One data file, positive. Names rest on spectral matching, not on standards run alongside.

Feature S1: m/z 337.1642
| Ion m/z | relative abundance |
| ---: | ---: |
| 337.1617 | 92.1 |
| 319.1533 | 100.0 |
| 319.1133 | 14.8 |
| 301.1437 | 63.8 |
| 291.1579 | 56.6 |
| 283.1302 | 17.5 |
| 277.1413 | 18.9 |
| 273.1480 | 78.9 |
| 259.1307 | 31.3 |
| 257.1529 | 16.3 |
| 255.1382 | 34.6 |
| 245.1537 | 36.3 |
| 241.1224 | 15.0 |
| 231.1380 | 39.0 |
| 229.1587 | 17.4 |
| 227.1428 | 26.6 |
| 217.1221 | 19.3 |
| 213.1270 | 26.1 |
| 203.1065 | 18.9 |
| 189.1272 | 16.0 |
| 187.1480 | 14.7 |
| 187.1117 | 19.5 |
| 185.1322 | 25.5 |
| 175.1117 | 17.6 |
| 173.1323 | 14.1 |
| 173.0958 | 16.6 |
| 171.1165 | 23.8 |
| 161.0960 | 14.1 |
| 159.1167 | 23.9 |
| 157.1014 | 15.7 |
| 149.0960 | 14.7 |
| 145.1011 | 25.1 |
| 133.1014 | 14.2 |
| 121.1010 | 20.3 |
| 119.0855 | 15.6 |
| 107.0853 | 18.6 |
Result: No confident match or formula. Retention time: 373 s.

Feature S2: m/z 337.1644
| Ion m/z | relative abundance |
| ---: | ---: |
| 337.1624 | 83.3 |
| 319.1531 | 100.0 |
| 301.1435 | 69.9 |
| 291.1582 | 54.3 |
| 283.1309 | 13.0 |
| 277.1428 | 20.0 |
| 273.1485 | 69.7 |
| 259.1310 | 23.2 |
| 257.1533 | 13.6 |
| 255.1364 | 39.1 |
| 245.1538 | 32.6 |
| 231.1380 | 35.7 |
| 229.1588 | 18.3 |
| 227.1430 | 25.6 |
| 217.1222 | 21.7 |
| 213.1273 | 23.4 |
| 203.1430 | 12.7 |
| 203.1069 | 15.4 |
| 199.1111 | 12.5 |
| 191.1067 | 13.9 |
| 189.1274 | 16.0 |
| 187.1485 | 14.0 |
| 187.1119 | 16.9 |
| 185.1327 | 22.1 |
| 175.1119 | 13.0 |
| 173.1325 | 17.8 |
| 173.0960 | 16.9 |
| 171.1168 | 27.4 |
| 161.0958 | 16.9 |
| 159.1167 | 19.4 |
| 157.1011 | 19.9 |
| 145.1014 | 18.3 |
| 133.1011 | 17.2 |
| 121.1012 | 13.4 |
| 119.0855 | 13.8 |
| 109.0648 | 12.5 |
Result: Unassigned. Retention time: 379 s.

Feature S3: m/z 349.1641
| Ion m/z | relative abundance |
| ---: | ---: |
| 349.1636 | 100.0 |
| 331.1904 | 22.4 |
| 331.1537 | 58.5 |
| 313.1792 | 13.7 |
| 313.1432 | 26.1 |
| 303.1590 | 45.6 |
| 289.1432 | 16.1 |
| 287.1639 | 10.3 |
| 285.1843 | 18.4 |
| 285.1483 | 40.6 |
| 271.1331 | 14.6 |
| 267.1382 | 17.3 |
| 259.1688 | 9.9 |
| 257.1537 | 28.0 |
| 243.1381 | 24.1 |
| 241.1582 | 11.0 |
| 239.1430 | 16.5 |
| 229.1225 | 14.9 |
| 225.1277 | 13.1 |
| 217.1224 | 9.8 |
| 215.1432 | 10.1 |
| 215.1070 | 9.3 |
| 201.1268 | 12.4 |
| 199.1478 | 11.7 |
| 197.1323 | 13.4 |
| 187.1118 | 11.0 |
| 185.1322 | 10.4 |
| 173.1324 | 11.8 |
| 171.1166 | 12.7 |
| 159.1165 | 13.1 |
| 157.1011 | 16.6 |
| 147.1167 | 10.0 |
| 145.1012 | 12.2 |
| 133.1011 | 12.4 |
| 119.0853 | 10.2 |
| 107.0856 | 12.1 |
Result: Composition C19H25O6+; not identified further. Confidence 1.00. Retention time: 406 s.
Annotated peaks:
- 107.0856 = C8H11+
- 119.0853 = C9H11+
- 133.1011 = C10H13+
- 145.1012 = C11H13+
- 147.1167 = C11H15+
- 157.1011 = C12H13+
- 159.1165 = C12H15+
- 171.1166 = C13H15+
- 173.1324 = C13H17+
- 185.1322 = C14H17+
- 187.1118 = C13H15O+
- 197.1323 = C15H17+
- 199.1478 = C15H19+
- 201.1268 = C14H17O+
- 215.1070 = C14H15O2+
- 215.1432 = C15H19O+
- 217.1224 = C14H17O2+
- 225.1277 = C16H17O+
- 229.1225 = C15H17O2+
- 239.1430 = C17H19O+
- 241.1582 = C17H21O+
- 243.1381 = C16H19O2+
- 257.1537 = C17H21O2+
- 259.1688 = C17H23O2+
- 267.1382 = C18H19O2+
- 271.1331 = C17H19O3+
- 285.1483 = C18H21O3+
- 287.1639 = C18H23O3+
- 289.1432 = C17H21O4+
- 303.1590 = C18H23O4+
- 313.1432 = C19H21O4+
- 331.1537 = C19H23O5+
- 349.1636 = C19H25O6+ (precursor)

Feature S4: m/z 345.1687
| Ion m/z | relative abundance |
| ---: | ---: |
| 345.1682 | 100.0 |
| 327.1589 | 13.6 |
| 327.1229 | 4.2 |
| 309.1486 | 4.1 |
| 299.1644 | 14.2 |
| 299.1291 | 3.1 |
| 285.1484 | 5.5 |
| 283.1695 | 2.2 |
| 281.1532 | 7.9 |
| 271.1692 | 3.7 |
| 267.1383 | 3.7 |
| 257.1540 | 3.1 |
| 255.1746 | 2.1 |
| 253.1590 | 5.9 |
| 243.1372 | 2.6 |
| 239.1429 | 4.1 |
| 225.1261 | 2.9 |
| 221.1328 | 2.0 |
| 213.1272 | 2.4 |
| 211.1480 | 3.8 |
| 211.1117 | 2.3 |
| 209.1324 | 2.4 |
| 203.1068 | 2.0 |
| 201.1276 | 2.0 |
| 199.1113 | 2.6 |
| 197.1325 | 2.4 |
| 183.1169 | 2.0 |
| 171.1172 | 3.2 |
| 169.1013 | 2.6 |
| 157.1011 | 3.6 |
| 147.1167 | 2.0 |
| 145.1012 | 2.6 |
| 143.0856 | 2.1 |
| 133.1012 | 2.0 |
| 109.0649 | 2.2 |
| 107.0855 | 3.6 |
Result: Composition C20H25O5+; not identified further. Confidence 1.00. Retention time: 406 s.
Annotated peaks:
- 107.0855 = C8H11+
- 109.0649 = C7H9O+
- 133.1012 = C10H13+
- 143.0856 = C11H11+
- 145.1012 = C11H13+
- 147.1167 = C11H15+
- 157.1011 = C12H13+
- 169.1013 = C13H13+
- 171.1172 = C13H15+
- 183.1169 = C14H15+
- 197.1325 = C15H17+
- 199.1113 = C14H15O+
- 201.1276 = C14H17O+
- 203.1068 = C13H15O2+
- 209.1324 = C16H17+
- 211.1117 = C15H15O+
- 211.1480 = C16H19+
- 213.1272 = C15H17O+
- 221.1328 = C17H17+
- 239.1429 = C17H19O+
- 243.1372 = C16H19O2+
- 253.1590 = C18H21O+
- 255.1746 = C18H23O+
- 257.1540 = C17H21O2+
- 267.1383 = C18H19O2+
- 271.1692 = C18H23O2+
- 281.1532 = C19H21O2+
- 283.1695 = C19H23O2+
- 285.1484 = C18H21O3+
- 299.1644 = C19H23O3+
- 309.1486 = C20H21O3+
- 327.1589 = C20H23O4+
- 345.1682 = C20H25O5+ (precursor)

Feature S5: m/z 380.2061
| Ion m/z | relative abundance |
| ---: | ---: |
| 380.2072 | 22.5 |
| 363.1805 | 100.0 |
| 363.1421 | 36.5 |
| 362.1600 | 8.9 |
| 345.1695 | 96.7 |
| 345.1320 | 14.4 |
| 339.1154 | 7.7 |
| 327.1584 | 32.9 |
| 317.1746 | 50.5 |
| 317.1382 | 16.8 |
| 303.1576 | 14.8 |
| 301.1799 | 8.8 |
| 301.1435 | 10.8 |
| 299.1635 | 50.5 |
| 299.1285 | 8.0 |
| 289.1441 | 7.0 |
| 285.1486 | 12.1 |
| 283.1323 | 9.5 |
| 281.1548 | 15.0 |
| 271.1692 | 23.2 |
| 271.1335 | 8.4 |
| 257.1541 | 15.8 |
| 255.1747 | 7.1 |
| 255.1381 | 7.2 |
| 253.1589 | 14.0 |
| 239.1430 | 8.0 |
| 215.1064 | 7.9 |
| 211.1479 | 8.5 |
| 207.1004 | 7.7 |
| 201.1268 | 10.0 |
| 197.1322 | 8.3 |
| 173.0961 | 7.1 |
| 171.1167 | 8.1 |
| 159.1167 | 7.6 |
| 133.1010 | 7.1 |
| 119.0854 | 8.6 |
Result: Likely formula C20H26O6 ([M+NH4]+, ion C20H30NO6+). Confidence 0.97. Retention time: 412 s.
Annotated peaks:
- 119.0854 = C9H11+
- 133.1010 = C10H13+
- 159.1167 = C12H15+
- 171.1167 = C13H15+
- 173.0961 = C12H13O+
- 197.1322 = C15H17+
- 201.1268 = C14H17O+
- 211.1479 = C16H19+
- 215.1064 = C14H15O2+
- 239.1430 = C17H19O+
- 253.1589 = C18H21O+
- 255.1381 = C17H19O2+
- 255.1747 = C18H23O+
- 257.1541 = C17H21O2+
- 271.1335 = C17H19O3+
- 271.1692 = C18H23O2+
- 283.1323 = C18H19O3+
- 285.1486 = C18H21O3+
- 289.1441 = C17H21O4+
- 299.1285 = C18H19O4+
- 299.1635 = C19H23O3+
- 301.1435 = C18H21O4+
- 301.1799 = C19H25O3+
- 317.1382 = C18H21O5+
- 317.1746 = C19H25O4+
- 327.1584 = C20H23O4+
- 345.1695 = C20H25O5+
- 363.1805 = C20H27O6+
- 380.2072 = C20H30NO6+ (precursor)

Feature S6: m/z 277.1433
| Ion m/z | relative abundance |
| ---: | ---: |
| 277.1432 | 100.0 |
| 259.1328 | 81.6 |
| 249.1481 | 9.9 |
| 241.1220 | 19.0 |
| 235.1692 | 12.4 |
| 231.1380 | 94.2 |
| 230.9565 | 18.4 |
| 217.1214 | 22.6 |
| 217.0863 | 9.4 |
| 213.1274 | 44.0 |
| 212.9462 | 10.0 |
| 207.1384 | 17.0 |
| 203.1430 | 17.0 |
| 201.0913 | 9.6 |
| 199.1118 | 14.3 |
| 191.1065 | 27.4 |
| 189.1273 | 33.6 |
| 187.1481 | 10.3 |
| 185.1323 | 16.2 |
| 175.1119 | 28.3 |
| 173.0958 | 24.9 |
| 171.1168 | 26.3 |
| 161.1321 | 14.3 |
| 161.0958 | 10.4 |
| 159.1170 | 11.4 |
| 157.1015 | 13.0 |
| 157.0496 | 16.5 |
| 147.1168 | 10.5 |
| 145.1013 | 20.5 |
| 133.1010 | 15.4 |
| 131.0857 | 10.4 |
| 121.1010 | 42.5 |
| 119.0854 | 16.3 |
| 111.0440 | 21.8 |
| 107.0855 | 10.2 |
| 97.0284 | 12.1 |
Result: Composition C16H21O4+; not identified further. Confidence 0.99. Retention time: 417 s.
Annotated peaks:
- 97.0284 = C5H5O2+
- 107.0855 = C8H11+
- 111.0440 = C6H7O2+
- 119.0854 = C9H11+
- 121.1010 = C9H13+
- 131.0857 = C10H11+
- 133.1010 = C10H13+
- 145.1013 = C11H13+
- 147.1168 = C11H15+
- 157.0496 = C7H9O4+
- 157.1015 = C12H13+
- 159.1170 = C12H15+
- 161.0958 = C11H13O+
- 161.1321 = C12H17+
- 171.1168 = C13H15+
- 173.0958 = C12H13O+
- 175.1119 = C12H15O+
- 185.1323 = C14H17+
- 187.1481 = C14H19+
- 189.1273 = C13H17O+
- 191.1065 = C12H15O2+
- 199.1118 = C14H15O+
- 201.0913 = C13H13O2+
- 203.1430 = C14H19O+
- 207.1384 = C13H19O2+
- 213.1274 = C15H17O+
- 217.0863 = C13H13O3+
- 217.1214 = C14H17O2+
- 231.1380 = C15H19O2+
- 241.1220 = C16H17O2+
- 249.1481 = C15H21O3+
- 259.1328 = C16H19O3+
- 277.1432 = C16H21O4+ (precursor)

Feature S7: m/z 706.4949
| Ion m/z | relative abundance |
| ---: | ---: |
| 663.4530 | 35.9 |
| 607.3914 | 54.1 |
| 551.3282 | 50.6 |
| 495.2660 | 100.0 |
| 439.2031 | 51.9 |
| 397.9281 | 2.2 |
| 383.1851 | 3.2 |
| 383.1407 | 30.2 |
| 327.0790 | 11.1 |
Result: Unassigned. Retention time: 691 s.

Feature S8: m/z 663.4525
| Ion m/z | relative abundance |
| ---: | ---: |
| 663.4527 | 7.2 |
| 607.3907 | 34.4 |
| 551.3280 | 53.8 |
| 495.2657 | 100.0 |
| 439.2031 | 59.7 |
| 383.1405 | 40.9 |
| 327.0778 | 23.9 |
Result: Neutral formula C42H63O4P ([M+H]+); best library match Tris(2,4-di-tert-butylphenyl)phosphate, SMILES CC(C)(C)c1ccc(OP(=O)(Oc2ccc(C(C)(C)C)cc2C(C)(C)C)Oc2ccc(C(C)(C)C)cc2C(C)(C)C)c(C(C)(C)C)c1. Compound class: Organic phosphoric acids and derivatives. Retention time: 695 s.
Annotated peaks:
- 383.1405 = C22H24O4P+
- 439.2031 = C26H32O4P+
- 495.2657 = C30H40O4P+
- 551.3280 = C34H48O4P+
- 607.3907 = C38H56O4P+
- 663.4527 = C42H64O4P+ (precursor)

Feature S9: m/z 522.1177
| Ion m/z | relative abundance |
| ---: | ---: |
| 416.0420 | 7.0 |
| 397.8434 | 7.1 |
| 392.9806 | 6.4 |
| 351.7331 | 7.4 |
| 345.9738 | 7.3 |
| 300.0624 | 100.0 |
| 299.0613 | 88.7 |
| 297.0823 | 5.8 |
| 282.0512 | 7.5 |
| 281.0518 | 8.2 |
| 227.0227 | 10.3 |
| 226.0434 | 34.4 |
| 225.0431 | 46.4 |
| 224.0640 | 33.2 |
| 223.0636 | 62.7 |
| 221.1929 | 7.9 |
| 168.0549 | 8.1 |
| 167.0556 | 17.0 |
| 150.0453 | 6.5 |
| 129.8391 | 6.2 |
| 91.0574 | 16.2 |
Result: Not annotated. Retention time: 711 s.

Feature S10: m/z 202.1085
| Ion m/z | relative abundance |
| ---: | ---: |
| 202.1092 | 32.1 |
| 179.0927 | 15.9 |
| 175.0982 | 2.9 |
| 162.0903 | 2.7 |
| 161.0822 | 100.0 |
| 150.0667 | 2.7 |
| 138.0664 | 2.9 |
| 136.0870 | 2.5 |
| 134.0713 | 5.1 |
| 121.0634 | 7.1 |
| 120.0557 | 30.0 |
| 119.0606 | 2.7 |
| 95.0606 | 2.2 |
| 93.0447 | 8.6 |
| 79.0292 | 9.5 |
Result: Composition C10H12N5+; not identified further. Confidence 0.99. Retention time: 735 s.
Annotated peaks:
- 79.0292 = C4H3N2+
- 93.0447 = C5H5N2+
- 120.0557 = C6H6N3+
- 134.0713 = C7H8N3+
- 161.0822 = C8H9N4+
- 202.1092 = C10H12N5+ (precursor)

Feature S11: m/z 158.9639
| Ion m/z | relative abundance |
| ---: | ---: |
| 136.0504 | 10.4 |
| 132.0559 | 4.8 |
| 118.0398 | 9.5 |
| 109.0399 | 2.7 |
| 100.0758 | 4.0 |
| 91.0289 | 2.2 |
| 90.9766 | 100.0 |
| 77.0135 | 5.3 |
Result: Not annotated. Retention time: 736 s.

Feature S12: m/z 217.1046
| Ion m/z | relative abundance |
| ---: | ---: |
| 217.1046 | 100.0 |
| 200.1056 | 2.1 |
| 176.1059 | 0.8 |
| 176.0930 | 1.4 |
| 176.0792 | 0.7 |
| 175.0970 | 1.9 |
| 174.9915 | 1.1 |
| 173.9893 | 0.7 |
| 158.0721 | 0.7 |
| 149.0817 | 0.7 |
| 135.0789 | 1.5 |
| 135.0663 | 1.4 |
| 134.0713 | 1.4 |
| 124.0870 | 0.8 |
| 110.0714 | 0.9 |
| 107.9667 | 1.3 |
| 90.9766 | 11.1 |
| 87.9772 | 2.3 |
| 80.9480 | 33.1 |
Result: Unassigned. Retention time: 744 s.

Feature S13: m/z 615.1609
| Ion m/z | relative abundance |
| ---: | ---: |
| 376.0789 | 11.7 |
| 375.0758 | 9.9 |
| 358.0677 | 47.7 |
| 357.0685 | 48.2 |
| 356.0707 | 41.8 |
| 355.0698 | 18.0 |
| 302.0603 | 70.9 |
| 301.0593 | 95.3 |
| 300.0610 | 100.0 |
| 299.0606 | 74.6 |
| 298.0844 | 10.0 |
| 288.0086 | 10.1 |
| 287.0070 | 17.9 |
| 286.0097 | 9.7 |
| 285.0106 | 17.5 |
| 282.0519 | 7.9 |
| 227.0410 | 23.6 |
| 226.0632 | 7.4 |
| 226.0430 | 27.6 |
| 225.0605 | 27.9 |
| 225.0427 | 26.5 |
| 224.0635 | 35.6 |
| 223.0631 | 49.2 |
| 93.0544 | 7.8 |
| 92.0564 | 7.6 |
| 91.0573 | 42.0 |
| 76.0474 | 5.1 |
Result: Unassigned. Retention time: 747 s.

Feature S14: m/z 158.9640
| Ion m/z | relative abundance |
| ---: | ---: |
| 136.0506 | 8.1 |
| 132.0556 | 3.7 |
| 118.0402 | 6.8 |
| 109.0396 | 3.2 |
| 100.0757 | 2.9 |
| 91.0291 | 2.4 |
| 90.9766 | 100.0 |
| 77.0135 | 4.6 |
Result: Unknown. Retention time: 751 s.

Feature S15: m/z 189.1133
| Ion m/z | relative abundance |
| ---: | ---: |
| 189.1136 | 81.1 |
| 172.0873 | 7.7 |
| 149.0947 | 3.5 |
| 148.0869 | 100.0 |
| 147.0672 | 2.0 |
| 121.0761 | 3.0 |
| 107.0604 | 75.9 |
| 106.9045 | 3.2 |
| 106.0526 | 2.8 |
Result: Composition C10H13N4+; not identified further. Confidence 0.99. Retention time: 756 s.
Annotated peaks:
- 107.0604 = C6H7N2+
- 148.0869 = C8H10N3+
- 172.0873 = C10H10N3+
- 189.1136 = C10H13N4+ (precursor)

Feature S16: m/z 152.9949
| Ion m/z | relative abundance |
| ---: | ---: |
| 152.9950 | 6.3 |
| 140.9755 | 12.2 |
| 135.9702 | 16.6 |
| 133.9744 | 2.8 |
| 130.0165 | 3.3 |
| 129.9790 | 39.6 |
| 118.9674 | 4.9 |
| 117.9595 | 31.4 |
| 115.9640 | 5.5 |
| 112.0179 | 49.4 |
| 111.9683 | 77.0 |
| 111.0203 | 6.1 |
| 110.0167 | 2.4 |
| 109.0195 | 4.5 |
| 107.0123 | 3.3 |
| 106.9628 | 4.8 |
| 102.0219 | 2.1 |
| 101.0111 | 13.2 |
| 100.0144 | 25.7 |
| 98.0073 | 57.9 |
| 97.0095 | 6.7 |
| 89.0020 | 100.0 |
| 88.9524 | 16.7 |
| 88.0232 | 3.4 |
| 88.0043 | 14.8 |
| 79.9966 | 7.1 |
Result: Unassigned. Retention time: 791 s.

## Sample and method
Source given for the study: environmental samples
Instrument: Q Exactive
Study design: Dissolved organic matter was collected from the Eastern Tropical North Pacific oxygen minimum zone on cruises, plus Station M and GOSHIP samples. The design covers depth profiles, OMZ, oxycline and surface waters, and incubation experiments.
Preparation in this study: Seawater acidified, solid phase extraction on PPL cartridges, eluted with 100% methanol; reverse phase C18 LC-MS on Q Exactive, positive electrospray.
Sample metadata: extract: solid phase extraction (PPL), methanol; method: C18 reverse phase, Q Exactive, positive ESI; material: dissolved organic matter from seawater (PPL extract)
Project: Lab ETNP 2017 and 2018
Tags: DOM, marine metabolomes
